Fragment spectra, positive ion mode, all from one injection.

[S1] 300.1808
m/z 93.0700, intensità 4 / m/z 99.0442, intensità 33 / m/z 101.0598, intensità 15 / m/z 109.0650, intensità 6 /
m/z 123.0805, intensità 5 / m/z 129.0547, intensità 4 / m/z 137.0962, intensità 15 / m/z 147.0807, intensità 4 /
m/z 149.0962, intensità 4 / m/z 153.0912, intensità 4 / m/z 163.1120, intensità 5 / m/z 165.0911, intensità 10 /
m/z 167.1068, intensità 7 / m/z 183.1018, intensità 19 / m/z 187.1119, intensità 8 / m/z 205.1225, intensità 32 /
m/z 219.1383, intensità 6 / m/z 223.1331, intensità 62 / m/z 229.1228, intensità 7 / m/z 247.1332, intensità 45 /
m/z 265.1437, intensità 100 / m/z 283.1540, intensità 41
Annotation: Likely formula C15H22O5 ([M+NH4]+, ion C15H26NO5+). (p = 0.99). Retention 6.1 min.
Annotated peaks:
93.0700 C7H9+
99.0442 C5H7O2+
101.0598 C5H9O2+ loss of C10H17NO3
109.0650 C7H9O+ loss of C8H17NO4
123.0805 C8H11O+ loss of C7H15NO4
129.0547 C6H9O3+ loss of C9H17NO2
137.0962 C9H13O+ loss of C6H13NO4
147.0807 C10H11O+ loss of C5H15NO4
149.0962 C10H13O+ loss of C5H13NO4
153.0912 C9H13O2+ loss of C6H13NO3
163.1120 C11H15O+ loss of C4H11NO4
165.0911 C10H13O2+ loss of C5H13NO3
167.1068 C10H15O2+ loss of C5H11NO3
183.1018 C10H15O3+ loss of C5H11NO2
187.1119 C13H15O+ loss of C2H11NO4
205.1225 C13H17O2+ loss of C2H9NO3
219.1383 C14H19O2+ loss of CH7NO3
223.1331 C13H19O3+ loss of C2H7NO2
229.1228 C15H17O2+ loss of H9NO3
247.1332 C15H19O3+ loss of 2 H2O + NH3
265.1437 C15H21O4+ loss of H2O + NH3
283.1540 C15H23O5+ loss of NH3
Candidates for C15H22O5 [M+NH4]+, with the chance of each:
2,5,8,11,14-Pentadecanepentone, CC(=O)CCC(=O)CCC(=O)CCC(=O)CCC(C)=O 0.13
other 0.87

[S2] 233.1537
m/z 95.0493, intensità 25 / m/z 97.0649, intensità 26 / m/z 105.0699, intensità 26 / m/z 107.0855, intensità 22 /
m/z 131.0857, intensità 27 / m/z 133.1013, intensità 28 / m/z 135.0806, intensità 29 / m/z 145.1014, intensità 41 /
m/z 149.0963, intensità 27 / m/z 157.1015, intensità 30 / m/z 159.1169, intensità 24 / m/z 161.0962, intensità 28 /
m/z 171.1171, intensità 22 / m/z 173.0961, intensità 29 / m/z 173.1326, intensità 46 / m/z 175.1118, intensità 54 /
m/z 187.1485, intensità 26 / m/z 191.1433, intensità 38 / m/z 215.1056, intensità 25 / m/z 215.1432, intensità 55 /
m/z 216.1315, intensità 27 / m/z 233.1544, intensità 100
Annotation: Ion formula C15H21O2+; adduct and structure open. (p = 1.00). Retention 6.0 min.
Annotated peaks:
95.0493 C6H7O+ loss of C9H14O
97.0649 C6H9O+ loss of C9H12O
105.0699 C8H9+ loss of C7H12O2
107.0855 C8H11+ loss of C7H10O2
131.0857 C10H11+ loss of C5H10O2
133.1013 C10H13+ loss of C5H8O2
135.0806 C9H11O+ loss of C6H10O
145.1014 C11H13+ loss of C4H8O2
149.0963 C10H13O+ loss of C5H8O
157.1015 C12H13+ loss of C3H8O2
159.1169 C12H15+ loss of C3H6O2
161.0962 C11H13O+ loss of C4H8O
171.1171 C13H15+ loss of C2H6O2
173.0961 C12H13O+ loss of C3H8O
173.1326 C13H17+ loss of C2H4O2
175.1118 C12H15O+ loss of C3H6O
187.1485 C14H19+ loss of CH2O2
191.1433 C13H19O+ loss of C2H2O
215.1432 C15H19O+ loss of H2O
233.1544 precursor

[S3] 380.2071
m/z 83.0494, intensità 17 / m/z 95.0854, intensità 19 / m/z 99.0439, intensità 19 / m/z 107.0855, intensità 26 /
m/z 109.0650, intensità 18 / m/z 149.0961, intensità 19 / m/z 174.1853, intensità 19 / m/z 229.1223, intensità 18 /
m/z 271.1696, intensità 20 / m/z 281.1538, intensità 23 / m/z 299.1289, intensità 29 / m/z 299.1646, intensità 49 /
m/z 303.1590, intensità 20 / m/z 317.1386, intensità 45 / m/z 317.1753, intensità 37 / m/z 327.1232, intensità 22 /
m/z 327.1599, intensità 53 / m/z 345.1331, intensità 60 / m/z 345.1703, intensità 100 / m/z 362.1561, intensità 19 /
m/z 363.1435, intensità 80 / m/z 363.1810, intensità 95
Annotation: Likely formula C20H26O6 ([M+NH4]+, ion C20H30NO6+). (p = 0.94). Retention 6.1 min.
Annotated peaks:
83.0494 C5H7O+
95.0854 C7H11+
99.0439 C5H7O2+
107.0855 C8H11+
109.0650 C7H9O+
149.0961 C10H13O+
174.1853 C10H24NO+
229.1223 C15H17O2+ loss of C5H13NO4
271.1696 C18H23O2+ loss of C2H7NO4
281.1538 C19H21O2+ loss of CH9NO4
299.1289 C18H19O4+ loss of C2H11NO2
299.1646 C19H23O3+ loss of CH7NO3
303.1590 C18H23O4+ loss of C2H7NO2
317.1386 C18H21O5+ loss of C2H9NO
317.1753 C19H25O4+ loss of CH5NO2
327.1599 C20H23O4+ loss of 2 H2O + NH3
345.1703 C20H25O5+ loss of H2O + NH3
363.1810 C20H27O6+ loss of NH3

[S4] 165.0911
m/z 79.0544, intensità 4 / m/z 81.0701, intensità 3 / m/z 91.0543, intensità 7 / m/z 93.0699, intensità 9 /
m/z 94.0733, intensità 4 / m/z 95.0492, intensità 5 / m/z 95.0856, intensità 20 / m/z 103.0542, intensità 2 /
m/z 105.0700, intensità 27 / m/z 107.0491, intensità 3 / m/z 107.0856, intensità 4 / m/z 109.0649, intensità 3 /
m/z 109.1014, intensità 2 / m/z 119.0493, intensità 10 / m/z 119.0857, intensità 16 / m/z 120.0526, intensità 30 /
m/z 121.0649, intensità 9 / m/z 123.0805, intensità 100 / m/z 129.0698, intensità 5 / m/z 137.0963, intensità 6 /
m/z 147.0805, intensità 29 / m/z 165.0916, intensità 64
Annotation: Ion formula C10H13O2+; adduct and structure open. (p = 1.00). Retention 6.0 min.
Annotated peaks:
91.0543 C7H7+ loss of C3H6O2
93.0699 C7H9+ loss of C3H4O2
95.0492 C6H7O+ loss of C4H6O
95.0856 C7H11+ loss of C3H2O2
105.0700 C8H9+ loss of C2H4O2
107.0856 C8H11+ loss of C2H2O2
119.0493 C8H7O+ loss of C2H6O
119.0857 C9H11+ loss of CH2O2
121.0649 C8H9O+ loss of C2H4O
123.0805 C8H11O+ loss of C2H2O
129.0698 C10H9+ loss of 2 H2O
137.0963 C9H13O+ loss of CO
147.0805 C10H11O+ loss of H2O
165.0916 precursor

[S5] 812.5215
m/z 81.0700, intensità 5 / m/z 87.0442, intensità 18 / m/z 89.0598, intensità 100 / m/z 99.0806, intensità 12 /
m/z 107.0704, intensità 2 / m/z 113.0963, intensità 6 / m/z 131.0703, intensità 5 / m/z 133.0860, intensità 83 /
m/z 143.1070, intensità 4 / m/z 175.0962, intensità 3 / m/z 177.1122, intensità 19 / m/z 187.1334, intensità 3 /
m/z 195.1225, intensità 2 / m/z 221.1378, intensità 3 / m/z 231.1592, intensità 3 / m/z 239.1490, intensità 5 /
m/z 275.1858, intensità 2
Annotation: Likely formula C36H74O18 ([M+NH4]+, ion C36H78NO18+). Class: Organooxygen compounds. (p = 0.91). Retention 6.0 min.
Annotated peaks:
81.0700 C6H9+
87.0442 C4H7O2+
89.0598 C4H9O2+
99.0806 C6H11O+
113.0963 C7H13O+
131.0703 C6H11O3+
133.0860 C6H13O3+
143.1070 C8H15O2+
177.1122 C8H17O4+
239.1490 C10H23O6+
Candidates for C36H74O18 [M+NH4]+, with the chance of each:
CCC(COCCOCCOCCOCCOCCO)(COCCOCCOCCOCCOCCO)COCCOCCOCCOCCOCCO 0.30
CCC(COCCOCCOCCOCCO)(COCCOCCOCCOCCO)COCCOCCOCCOCCOCCOCCOCCO (in silico) 0.05
CCC(CO)(COCCOCCOCCOCCOCCOCCOCCO)COCCOCCOCCOCCOCCOCCOCCOCCO (in silico) 0.04
other 0.61

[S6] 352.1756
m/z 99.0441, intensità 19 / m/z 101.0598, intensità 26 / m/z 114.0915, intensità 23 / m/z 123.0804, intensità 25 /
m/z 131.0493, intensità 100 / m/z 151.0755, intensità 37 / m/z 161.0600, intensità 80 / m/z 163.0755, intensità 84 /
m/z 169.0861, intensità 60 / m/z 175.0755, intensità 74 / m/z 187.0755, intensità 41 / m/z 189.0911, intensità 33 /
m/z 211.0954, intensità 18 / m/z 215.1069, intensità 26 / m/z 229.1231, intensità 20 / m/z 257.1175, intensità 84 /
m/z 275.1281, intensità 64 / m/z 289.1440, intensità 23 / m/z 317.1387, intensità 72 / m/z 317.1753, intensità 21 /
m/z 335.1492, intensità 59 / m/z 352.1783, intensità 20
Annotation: Ion formula C18H26NO6+; adduct and structure open. (p = 1.00). Retention 6.1 min.
Annotated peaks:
99.0441 C5H7O2+
101.0598 C5H9O2+
123.0804 C8H11O+
131.0493 C9H7O+
151.0755 C9H11O2+
161.0600 C10H9O2+ loss of C8H17NO4
163.0755 C10H11O2+ loss of C8H15NO4
169.0861 C9H13O3+ loss of C9H13NO3
175.0755 C11H11O2+ loss of C7H15NO4
187.0755 C12H11O2+ loss of C6H15NO4
189.0911 C12H13O2+ loss of C6H13NO4
215.1069 C14H15O2+ loss of C4H11NO4
229.1231 C15H17O2+ loss of C3H9NO4
257.1175 C16H17O3+ loss of C2H9NO3
275.1281 C16H19O4+ loss of C2H7NO2
289.1440 C17H21O4+ loss of CH5NO2
317.1387 C18H21O5+ loss of H2O + NH3
335.1492 C18H23O6+ loss of NH3
352.1783 precursor

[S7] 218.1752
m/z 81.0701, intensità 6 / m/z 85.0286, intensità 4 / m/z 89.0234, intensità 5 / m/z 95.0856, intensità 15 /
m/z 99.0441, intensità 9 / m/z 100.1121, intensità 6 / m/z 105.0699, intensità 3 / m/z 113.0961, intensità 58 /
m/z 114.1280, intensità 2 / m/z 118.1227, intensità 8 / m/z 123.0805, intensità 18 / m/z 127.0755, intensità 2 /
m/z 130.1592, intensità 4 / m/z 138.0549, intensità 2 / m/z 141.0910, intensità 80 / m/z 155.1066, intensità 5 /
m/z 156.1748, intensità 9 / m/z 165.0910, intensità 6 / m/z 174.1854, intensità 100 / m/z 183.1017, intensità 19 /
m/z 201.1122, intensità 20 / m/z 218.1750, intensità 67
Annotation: Ion formula C11H24NO3+; adduct and structure open. (p = 0.99). Retention 6.0 min.
Annotated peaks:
81.0701 C6H9+ loss of C5H15NO3
89.0234 C3H5O3+ loss of C8H19N
95.0856 C7H11+ loss of C4H13NO3
99.0441 C5H7O2+ loss of C6H17NO
113.0961 C7H13O+ loss of C4H11NO2
123.0805 C8H11O+ loss of C3H13NO2
141.0910 C8H13O2+ loss of C3H11NO
155.1066 C9H15O2+ loss of C2H9NO
156.1748 C10H22N+ loss of CH2O3
174.1854 C10H24NO+ loss of CO2
218.1750 precursor

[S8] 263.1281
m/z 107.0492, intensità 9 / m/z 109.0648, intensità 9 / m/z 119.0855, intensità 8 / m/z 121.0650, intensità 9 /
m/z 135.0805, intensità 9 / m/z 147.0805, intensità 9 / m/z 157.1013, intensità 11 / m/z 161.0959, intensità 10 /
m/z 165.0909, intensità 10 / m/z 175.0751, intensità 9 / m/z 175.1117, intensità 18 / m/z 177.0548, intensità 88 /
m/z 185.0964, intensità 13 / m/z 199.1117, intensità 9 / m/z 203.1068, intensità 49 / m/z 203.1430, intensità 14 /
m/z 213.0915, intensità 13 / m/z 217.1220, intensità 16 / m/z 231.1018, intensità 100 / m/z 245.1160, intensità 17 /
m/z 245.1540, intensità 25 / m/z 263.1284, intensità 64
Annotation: Ion formula C15H19O4+; adduct and structure open. (p = 1.00). Retention 6.1 min.
Annotated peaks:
107.0492 C7H7O+ loss of C8H12O3
109.0648 C7H9O+ loss of C8H10O3
119.0855 C9H11+ loss of C6H8O4
121.0650 C8H9O+ loss of C7H10O3
135.0805 C9H11O+ loss of C6H8O3
147.0805 C10H11O+ loss of C5H8O3
157.1013 C12H13+ loss of C3H6O4
161.0959 C11H13O+ loss of C4H6O3
165.0909 C10H13O2+ loss of C5H6O2
175.0751 C11H11O2+ loss of C4H8O2
175.1117 C12H15O+ loss of C3H4O3
177.0548 C10H9O3+ loss of C5H10O
185.0964 C13H13O+ loss of C2H6O3
199.1117 C14H15O+ loss of CH2O2 + H2O
203.1068 C13H15O2+ loss of C2H4O2
213.0915 C14H13O2+ loss of CH6O2
217.1220 C14H17O2+ loss of CH2O2
231.1018 C14H15O3+ loss of CH4O
263.1284 precursor

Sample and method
Source given for the study: environmental samples
Mass spectrometer: Q Exactive
Study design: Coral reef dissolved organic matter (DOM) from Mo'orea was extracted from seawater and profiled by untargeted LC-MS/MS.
Setting: coral reef, Mo'orea
Method: Q Exactive LC-MS/MS, PPL extract
Material: seawater DOM (PPL extract)
Project: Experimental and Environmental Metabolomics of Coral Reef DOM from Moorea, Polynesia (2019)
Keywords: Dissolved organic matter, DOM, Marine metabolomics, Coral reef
